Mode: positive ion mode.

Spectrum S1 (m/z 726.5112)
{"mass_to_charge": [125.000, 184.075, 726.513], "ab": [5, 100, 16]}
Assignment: Level 3: PC 32:4 | C40H72NO8P | [M+H]+. Sum composition; the individual chains are not resolved. RT 542 s.
Annotated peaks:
  125.000 C2H6O4P+
  184.075 C5H15NO4P+
  726.513 precursor

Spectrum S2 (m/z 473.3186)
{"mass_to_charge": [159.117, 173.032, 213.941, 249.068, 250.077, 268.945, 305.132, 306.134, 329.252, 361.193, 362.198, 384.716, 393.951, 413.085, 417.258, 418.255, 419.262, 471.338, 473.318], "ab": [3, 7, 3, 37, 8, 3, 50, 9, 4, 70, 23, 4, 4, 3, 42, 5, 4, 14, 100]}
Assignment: Ion C29H46O3P+, likely [M+H]+ of C29H45O3P; structure open. Class: Benzene and substituted derivatives. Estimated probability 0.91. RT 554 s.
Annotated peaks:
  159.117 C12H15+
  249.068 C13H14O3P+
  305.132 C17H22O3P+
  361.193 C21H30O3P+
  417.258 C25H38O3P+ loss of C4H8
  473.318 precursor
Possible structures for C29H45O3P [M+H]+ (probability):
  25% CC(C)(C)c1ccc(OP(C)(=O)Oc2ccc(C(C)(C)C)cc2C(C)(C)C)c(C(C)(C)C)c1
  14% bis(2,4-ditert-butylphenyl) methyl phosphite, COP(Oc1ccc(C(C)(C)C)cc1C(C)(C)C)Oc1ccc(C(C)(C)C)cc1C(C)(C)C
  11% Cc1cc(C(C)(C)C)c(OP(O)Oc2ccc(C(C)(C)C)cc2C(C)(C)C)c(C(C)(C)C)c1
  50% none of these

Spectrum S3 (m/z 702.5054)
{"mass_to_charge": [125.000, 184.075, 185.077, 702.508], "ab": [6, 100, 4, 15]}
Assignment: Lipid: PC 30:2 (C38H72NO8P, [M+H]+). Sum composition; the individual chains are not resolved. RT 559 s.
Annotated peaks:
  125.000 C2H6O4P+
  702.508 precursor

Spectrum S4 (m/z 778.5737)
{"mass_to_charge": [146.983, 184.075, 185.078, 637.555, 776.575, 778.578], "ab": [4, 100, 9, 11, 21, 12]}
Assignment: Ion formula C45H81NO7P+; adduct and structure open. Class: Glycerophospholipids. Estimated probability 0.96. RT 567 s.
Annotated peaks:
  184.075 C5H15NO4P+

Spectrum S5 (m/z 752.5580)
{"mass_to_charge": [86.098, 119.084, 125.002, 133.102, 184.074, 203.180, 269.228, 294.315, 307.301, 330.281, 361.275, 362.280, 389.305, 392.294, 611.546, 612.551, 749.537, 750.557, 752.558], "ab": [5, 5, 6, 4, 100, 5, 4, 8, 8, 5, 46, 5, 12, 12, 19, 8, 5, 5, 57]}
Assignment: Ion formula C43H79NO7P+; adduct and structure open. Class: Glycerophospholipids. Estimated probability 0.98. RT 573 s.
Annotated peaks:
  86.098 C5H12N+
  125.002 C2H6O4P+
  133.102 C10H13+
  184.074 C5H15NO4P+
  203.180 C15H23+
  269.228 C20H29+
  294.315 C20H40N+
  307.301 C21H39O+
  330.281 C22H36NO+
  361.275 C23H37O3+
  389.305 C25H41O3+
  611.546 C41H71O3+
  752.558 precursor

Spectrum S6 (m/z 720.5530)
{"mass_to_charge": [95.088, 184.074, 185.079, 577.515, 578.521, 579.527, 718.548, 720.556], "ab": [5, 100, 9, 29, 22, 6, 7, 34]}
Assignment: Ion formula C39H79NO8P+; adduct and structure open. Class: Glycerophospholipids. Estimated probability 1.00. RT 575 s.
Annotated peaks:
  184.074 C5H15NO4P+
  578.521 C36H68NO4+
  720.556 precursor

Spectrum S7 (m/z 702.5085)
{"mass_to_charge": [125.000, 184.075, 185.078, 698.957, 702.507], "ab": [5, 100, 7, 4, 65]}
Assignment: Fragments are those of a phosphatidylcholine. Mass fits PC 30:2, C38H72NO8P, as [M+H]+. Sum composition; the individual chains are not resolved. RT 582 s.
Annotated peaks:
  125.000 C2H6O4P+
  184.075 C5H15NO4P+
  702.507 precursor

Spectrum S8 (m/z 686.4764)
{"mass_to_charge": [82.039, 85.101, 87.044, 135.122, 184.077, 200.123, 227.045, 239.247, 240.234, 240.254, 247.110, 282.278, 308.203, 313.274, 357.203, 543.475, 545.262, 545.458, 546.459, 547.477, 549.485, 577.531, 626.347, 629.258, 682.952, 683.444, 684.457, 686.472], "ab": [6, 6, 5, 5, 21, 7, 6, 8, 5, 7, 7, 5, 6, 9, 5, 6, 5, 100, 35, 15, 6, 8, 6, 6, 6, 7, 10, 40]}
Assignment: Ion formula C37H69NO8P+; adduct and structure open. Class: Glycerophospholipids. Estimated probability 0.98. RT 588 s.
Annotated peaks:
  85.101 C6H13+
  87.044 C4H7O2+
  184.077 C12H10NO+
  240.234 C15H30NO+
  247.110 C11H20O4P+
  282.278 C18H36NO+
  313.274 C19H37O3+
  545.458 C35H61O4+
  546.459 C34H60NO4+
  547.477 C35H63O4+

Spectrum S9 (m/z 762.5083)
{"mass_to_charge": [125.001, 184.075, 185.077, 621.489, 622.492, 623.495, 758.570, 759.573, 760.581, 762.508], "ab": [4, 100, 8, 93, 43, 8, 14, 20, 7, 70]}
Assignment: Ion formula C43H73NO8P+; adduct and structure open. Class: Glycerophospholipids. Estimated probability 0.99. RT 590 s.
Annotated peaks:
  125.001 C2H6O4P+
  184.075 C5H15NO4P+
  762.508 precursor

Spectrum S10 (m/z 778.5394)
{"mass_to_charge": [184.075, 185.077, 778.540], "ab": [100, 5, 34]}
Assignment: Lipid: PC 36:6 (C44H76NO8P, [M+H]+). RT 596 s.

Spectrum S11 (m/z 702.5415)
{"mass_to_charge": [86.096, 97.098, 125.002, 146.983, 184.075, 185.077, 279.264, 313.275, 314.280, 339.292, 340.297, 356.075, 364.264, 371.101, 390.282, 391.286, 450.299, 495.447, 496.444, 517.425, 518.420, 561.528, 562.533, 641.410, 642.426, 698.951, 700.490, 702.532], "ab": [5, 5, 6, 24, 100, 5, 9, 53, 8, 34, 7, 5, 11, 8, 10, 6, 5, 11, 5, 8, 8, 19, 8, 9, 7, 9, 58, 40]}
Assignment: Ion formula C39H77NO7P+; adduct and structure open. Class: Glycerophospholipids. Estimated probability 0.96. RT 597 s.
Annotated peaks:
  86.096 C5H12N+
  125.002 C2H6O4P+
  184.075 C5H15NO4P+
  313.275 C19H37O3+
  339.292 C21H39O3+
  390.282 C20H41NO4P+
  450.299 C22H45NO6P+
  495.447 C31H59O4+
  561.528 C37H69O3+

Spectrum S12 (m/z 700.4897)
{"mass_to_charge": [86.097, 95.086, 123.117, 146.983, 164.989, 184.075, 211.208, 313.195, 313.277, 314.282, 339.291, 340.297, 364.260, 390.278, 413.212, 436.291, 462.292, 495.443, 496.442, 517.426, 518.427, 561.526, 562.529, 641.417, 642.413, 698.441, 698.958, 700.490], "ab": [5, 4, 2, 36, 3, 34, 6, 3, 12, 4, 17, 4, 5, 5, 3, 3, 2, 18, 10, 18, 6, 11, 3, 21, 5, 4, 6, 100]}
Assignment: Ion formula C36H72NNaO8P+; adduct and structure open. Class: Glycerophospholipids. Estimated probability 1.00. RT 600 s.
Annotated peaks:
  86.097 C5H12N+
  95.086 C7H11+
  123.117 C9H15+
  146.983 C2H5NaO4P+
  211.208 C14H27O+
  313.277 C19H37O3+
  413.212 C19H35NaO6P+
  561.526 C35H70NaO3+
  641.417 C33H63NaO8P+ loss of C3H9N
  642.413 C32H62NNaO8P+ loss of C4H10
  700.490 precursor

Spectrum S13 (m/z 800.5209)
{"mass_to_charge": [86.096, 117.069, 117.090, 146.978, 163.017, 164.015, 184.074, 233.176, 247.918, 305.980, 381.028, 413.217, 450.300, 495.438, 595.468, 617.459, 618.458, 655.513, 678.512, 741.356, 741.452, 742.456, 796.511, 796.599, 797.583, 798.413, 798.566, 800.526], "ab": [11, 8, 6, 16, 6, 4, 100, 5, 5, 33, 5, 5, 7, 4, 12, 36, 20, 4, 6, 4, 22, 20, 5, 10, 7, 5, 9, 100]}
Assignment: Ion formula C44H76NNaO8P+; adduct and structure open. Class: Glycerophospholipids. Another ion of the same compound would help confirm this. Estimated probability 0.96. RT 600 s.
Annotated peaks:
  86.096 C5H12N+
  117.090 C6H13O2+
  233.176 C12H25O4+
  741.452 C41H67NaO8P+ loss of C3H9N
  800.526 precursor

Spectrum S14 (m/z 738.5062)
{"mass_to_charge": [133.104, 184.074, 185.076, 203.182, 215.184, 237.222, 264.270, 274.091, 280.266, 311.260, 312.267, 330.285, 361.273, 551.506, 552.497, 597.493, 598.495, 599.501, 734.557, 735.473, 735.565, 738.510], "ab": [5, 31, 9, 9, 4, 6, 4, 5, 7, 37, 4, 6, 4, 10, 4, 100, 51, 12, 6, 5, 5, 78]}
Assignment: Ion formula C41H73NO8P+; adduct and structure open. Class: Glycerophospholipids. Estimated probability 1.00. RT 601 s.
Annotated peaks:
  184.074 C5H15NO4P+
  203.182 C15H23+
  237.222 C16H29O+
  264.270 C18H34N+
  274.091 C18H12NO2+
  280.266 C18H34NO+
  311.260 C19H35O3+
  330.285 C22H36NO+
  361.273 C23H37O3+
  551.506 C35H67O4+
  597.493 C39H65O4+
  598.495 C35H69NO4P+
  738.510 precursor

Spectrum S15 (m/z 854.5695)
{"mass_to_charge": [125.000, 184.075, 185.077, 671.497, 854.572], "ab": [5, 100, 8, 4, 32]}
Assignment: phosphatidylcholine; PC 42:10; C50H80NO8P; [M+H]+. Only the total of carbons and double bonds is known. RT 609 s.
Annotated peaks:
  125.000 C2H6O4P+
  854.572 precursor

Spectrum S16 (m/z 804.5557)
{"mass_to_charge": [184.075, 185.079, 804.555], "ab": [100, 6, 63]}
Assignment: Lipid PC 38:7 (C46H78NO8P, [M+H]+); chains and positions are not fixed. Estimated probability 0.96. RT 610 s.

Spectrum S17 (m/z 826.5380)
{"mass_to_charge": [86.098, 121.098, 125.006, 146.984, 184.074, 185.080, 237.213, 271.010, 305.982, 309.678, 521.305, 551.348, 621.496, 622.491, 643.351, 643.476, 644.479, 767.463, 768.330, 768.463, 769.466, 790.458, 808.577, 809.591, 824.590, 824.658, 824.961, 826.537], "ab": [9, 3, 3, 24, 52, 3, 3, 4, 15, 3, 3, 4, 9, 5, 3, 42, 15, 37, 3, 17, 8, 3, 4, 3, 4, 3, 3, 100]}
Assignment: Ion formula C46H78NNaO8P+; adduct and structure open. Class: Glycerophospholipids. Another ion of the same compound would help confirm this. Estimated probability 0.94. RT 613 s.
Annotated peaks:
  86.098 C5H12N+
  767.463 C43H69NaO8P+ loss of C3H9N
  768.463 C42H68NNaO8P+ loss of C4H10
  826.537 precursor

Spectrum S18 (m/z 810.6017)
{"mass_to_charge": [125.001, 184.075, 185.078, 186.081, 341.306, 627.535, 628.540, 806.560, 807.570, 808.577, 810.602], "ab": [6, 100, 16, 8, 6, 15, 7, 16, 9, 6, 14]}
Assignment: Ion C46H85NO8P+, likely [M+H]+ of C46H84NO8P; structure open. Class: Glycerophospholipids. Estimated probability 0.94. RT 615 s.
Annotated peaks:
  125.001 C2H6O4P+
  184.075 C5H15NO4P+
  341.306 C21H41O3+
  810.602 precursor

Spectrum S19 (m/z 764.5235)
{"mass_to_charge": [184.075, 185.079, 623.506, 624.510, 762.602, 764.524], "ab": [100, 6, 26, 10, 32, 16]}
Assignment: Ion formula C43H75NO8P+; adduct and structure open. Class: Glycerophospholipids. Estimated probability 0.99. RT 617 s.
Annotated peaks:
  184.075 C5H15NO4P+
  764.524 precursor

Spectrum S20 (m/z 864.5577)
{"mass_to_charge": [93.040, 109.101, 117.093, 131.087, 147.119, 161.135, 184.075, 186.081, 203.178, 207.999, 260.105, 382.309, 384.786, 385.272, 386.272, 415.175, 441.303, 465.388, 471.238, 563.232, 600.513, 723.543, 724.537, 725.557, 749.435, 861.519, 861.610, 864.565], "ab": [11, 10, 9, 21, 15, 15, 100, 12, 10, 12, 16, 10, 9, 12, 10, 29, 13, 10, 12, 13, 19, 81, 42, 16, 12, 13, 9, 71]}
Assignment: Level 4: C51H79NO8P+. RT 619 s.
Annotated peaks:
  109.101 C8H13+
  117.093 C6H13O2+
  131.087 C10H11+
  147.119 C11H15+
  184.075 C5H15NO4P+
  260.105 C11H19NO4P+
  382.309 C19H45NO4P+
  723.543 C49H71O4+
  725.557 C49H73O4+
  864.565 precursor

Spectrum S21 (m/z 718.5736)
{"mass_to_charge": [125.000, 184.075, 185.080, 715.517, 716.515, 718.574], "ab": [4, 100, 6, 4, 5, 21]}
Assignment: ether phosphatidylcholine; PC O-32:1; C40H80NO7P; [M+H]+. RT 623 s.
Annotated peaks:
  125.000 C2H6O4P+
  184.075 C5H15NO4P+
  718.574 precursor

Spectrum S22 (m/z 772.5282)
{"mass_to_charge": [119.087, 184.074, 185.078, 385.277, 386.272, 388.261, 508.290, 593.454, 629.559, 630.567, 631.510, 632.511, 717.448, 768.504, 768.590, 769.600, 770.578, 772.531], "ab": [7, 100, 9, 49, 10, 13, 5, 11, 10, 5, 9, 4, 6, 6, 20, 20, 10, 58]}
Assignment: Ion formula C45H75NO7P+; adduct and structure open. Class: Glycerophospholipids. Estimated probability 0.93. RT 625 s.
Annotated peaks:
  119.087 C9H11+
  184.074 C5H15NO4P+
  388.261 C20H39NO4P+
  508.290 C27H43NO6P+
  629.559 C41H73O4+
  630.567 C44H72NO+
  772.531 precursor

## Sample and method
Species: Mus musculus
MS platform: maXis
Sample metadata: material: fetal brain; treatment: poly I:C, Streptococcus
Data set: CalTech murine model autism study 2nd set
